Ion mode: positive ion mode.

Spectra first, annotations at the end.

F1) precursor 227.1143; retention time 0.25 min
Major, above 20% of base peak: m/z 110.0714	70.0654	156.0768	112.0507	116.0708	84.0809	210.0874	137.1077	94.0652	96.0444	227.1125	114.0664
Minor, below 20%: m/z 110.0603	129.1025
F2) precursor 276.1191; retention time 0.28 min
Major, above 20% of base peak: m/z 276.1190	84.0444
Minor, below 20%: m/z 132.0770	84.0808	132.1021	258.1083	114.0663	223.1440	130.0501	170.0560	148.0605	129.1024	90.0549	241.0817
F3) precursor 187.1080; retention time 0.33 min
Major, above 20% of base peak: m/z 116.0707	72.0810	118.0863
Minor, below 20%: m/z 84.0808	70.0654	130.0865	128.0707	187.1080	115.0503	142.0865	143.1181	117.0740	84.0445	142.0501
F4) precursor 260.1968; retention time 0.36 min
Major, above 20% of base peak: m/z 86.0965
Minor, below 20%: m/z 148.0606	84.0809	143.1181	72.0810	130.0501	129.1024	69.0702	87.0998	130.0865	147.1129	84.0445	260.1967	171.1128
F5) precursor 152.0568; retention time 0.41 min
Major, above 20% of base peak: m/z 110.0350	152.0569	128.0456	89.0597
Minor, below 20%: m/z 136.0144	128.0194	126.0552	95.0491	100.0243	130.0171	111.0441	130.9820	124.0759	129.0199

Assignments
F1 (227.1143): Ion C9H15N4O3+, likely [M+H]+ of C9H14N4O3; structure open.
Annotated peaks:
- m/z 227.1125 C9H15N4O3+ precursor
- m/z 210.0874 C9H12N3O3+
- m/z 156.0768 C6H10N3O2+
- m/z 137.1077 C8H13N2+
- m/z 129.1025 C6H13N2O+
- m/z 116.0708 C5H10NO2+
- m/z 114.0664 C4H8N3O+
- m/z 112.0507 C4H6N3O+
- m/z 110.0714 C5H8N3+
- m/z 110.0603 C6H8NO+
- m/z 96.0444 C5H6NO+
- m/z 94.0652 C6H8N+
- m/z 84.0809 C5H10N+
- m/z 70.0654 C4H8N+
F2 (276.1191): Best ion formula, uncertain: C10H18N3O6+. Class: Carboxylic acids and derivatives.
Annotated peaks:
- m/z 276.1190 C10H18N3O6+ precursor
- m/z 258.1083 C10H16N3O5+
- m/z 241.0817 C10H13N2O5+
- m/z 170.0560 C6H8N3O3+
- m/z 148.0605 C5H10NO4+
- m/z 132.1021 C6H14NO2+
- m/z 132.0770 C4H10N3O2+
- m/z 130.0501 C5H8NO3+
- m/z 129.1024 C6H13N2O+
- m/z 114.0663 C4H8N3O+
- m/z 90.0549 C3H8NO2+
- m/z 84.0808 C5H10N+
- m/z 84.0444 C4H6NO+
F3 (187.1080): Ion C8H15N2O3+, likely [M+H]+ of C8H14N2O3; structure open.
Possible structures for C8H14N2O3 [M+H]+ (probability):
- Alanyl-proline, CC(N)C(=O)N1CCCC1C(=O)O (47%)
- 1-[2-(methylamino)acetyl]pyrrolidine-2-carboxylic acid, CNCC(=O)N1CCCC1C(=O)O (4%)
- something else (49%)
Annotated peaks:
- m/z 187.1080 C8H15N2O3+ precursor
- m/z 143.1181 C7H15N2O+
- m/z 142.0865 C7H12NO2+
- m/z 142.0501 C6H8NO3+
- m/z 130.0865 C6H12NO2+
- m/z 128.0707 C6H10NO2+
- m/z 118.0863 C5H12NO2+
- m/z 116.0707 C5H10NO2+
- m/z 115.0503 C4H7N2O2+
- m/z 84.0808 C5H10N+
- m/z 84.0445 C4H6NO+
- m/z 72.0810 C4H10N+
- m/z 70.0654 C4H8N+
F4 (260.1968): Ion C12H26N3O3+, likely [M+H]+ of C12H25N3O3; structure open.
Possible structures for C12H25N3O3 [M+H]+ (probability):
- isoleucyl-lysine, CCC(C)C(N)C(=O)NC(CCCCN)C(=O)O (17%)
- leucyllysine, CC(C)CC(N)C(=O)NC(CCCCN)C(=O)O (10%)
- H-Lys-Leu-OH, CC(C)CC(NC(=O)C(N)CCCCN)C(=O)O (4%)
- Lysyl-Isoleucine, CCC(C)C(NC(=O)C(N)CCCCN)C(=O)O (4%)
- something else (65%)
Annotated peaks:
- m/z 260.1967 C12H26N3O3+ precursor
- m/z 143.1181 C7H15N2O+
- m/z 130.0501 C5H8NO3+
- m/z 129.1024 C6H13N2O+
- m/z 86.0965 C5H12N+
- m/z 84.0809 C5H10N+
- m/z 72.0810 C4H10N+
F5 (152.0568): Composition C5H6N5O+; not identified further.
Annotated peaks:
- m/z 152.0569 C5H6N5O+ precursor
- m/z 110.0350 C4H4N3O+
